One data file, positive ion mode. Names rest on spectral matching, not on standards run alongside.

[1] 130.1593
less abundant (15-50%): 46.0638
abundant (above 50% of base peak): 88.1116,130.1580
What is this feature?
Composition C8H20N+; not identified further. Likely class: Organonitrogen compounds. (p = 0.99). Retention 22.2 min.
Fragment ions: 88.1116 C5H14N+ (C3H6 lost); 130.1580 precursor

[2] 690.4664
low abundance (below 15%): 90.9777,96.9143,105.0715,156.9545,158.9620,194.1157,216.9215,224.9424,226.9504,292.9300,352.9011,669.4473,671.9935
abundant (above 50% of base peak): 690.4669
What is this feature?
Unknown. Retention 21.9 min.

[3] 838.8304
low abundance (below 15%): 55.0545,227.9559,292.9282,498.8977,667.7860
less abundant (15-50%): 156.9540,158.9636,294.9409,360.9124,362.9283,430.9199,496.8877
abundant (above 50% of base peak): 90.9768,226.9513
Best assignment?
Not annotated. Retention 21.7 min.

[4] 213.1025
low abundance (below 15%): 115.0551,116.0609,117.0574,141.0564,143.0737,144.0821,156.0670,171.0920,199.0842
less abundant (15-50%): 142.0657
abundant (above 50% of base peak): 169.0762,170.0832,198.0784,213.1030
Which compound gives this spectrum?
Harmine, C13H12N2O, [M+H]+, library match (level 2). SMILES COc1ccc2c(c1)[nH]c1c(C)nccc12. Belongs to Alkaloids and derivatives / Harmala alkaloids. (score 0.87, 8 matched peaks). Retention 22.0 min.
Fragment ions: 142.0657 C10H8N+ (C3H5NO lost); 169.0762 C11H9N2+ (C2H4O lost); 170.0832 C11H10N2+•; 171.0920 C11H11N2+ (C2H2O lost); 198.0784 C12H10N2O+•; 213.1030 precursor

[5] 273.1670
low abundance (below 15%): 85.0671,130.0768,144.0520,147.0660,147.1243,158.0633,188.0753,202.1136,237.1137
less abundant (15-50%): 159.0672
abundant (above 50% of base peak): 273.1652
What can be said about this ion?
No annotation. Retention 21.7 min.

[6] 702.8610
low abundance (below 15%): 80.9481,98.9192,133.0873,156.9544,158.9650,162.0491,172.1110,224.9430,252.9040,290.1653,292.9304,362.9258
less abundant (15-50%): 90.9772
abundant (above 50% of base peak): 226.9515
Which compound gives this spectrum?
Unassigned. Retention 21.9 min.

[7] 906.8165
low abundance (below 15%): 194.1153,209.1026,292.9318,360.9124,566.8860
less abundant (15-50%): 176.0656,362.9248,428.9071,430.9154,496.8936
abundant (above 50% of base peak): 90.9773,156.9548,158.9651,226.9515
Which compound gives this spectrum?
Unknown. Retention 21.8 min.

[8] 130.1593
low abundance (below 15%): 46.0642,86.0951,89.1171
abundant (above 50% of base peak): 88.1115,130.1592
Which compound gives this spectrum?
Composition C8H20N+; not identified further. Likely class: Organonitrogen compounds. (p = 1.00). Retention 22.1 min.
Fragment ions: 88.1115 C5H14N+ (C3H6 lost); 130.1592 precursor

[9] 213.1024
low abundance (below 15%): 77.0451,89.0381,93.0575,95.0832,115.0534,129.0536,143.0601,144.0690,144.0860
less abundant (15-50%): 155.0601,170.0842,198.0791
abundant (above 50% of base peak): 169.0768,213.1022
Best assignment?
Tentative: Harmine (C13H12N2O, [M+H]+), COc1ccc2c(c1)[nH]c1c(C)nccc12, or a close isomer. Class: Alkaloids and derivatives > Harmala alkaloids. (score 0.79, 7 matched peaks). Retention 21.8 min.
Fragment ions: 93.0575 C6H7N+•; 155.0601 C10H7N2+ (C3H6O lost); 169.0768 C11H9N2+ (C2H4O lost); 170.0842 C11H10N2+•; 198.0791 C12H10N2O+•; 213.1022 precursor

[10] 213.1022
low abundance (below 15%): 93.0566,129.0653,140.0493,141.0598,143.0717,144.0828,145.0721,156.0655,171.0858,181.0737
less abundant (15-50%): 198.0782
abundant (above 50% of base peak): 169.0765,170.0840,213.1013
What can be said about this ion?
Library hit: Harmine; C13H12N2O; [M+H]+; c1cc2c([nH]c3cc(OC)ccc32)c(C)n1. Belongs to Harmala alkaloids. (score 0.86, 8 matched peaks). Retention 22.2 min.
Fragment ions: 169.0765 C11H9N2+ (C2H4O lost); 170.0840 C11H10N2+•; 198.0782 C12H10N2O+•; 213.1013 precursor

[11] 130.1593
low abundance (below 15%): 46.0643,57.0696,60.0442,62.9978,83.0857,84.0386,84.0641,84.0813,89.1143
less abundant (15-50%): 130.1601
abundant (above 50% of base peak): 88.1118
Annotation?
Composition C8H20N+; not identified further. Likely class: Organonitrogen compounds. (p = 1.00). Retention 21.9 min.
Fragment ions: 46.0643 C2H8N+ (C6H12 lost); 57.0696 C4H9+ (C4H11N lost); 88.1118 C5H14N+ (C3H6 lost); 130.1601 precursor

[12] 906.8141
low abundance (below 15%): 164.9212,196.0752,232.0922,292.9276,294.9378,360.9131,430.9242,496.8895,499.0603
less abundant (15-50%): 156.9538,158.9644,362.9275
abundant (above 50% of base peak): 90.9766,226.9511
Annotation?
Not annotated. Retention 21.9 min.

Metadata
Organism: Pseudomonas aeruginosa
Acquired on: timsTOF Pro
Medium: LB medium
Method: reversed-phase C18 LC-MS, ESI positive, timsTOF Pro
Time: grown to OD600 about 2
Extract: methanol
Material: bacterial cell pellet
Strain: isolate F1864
Project: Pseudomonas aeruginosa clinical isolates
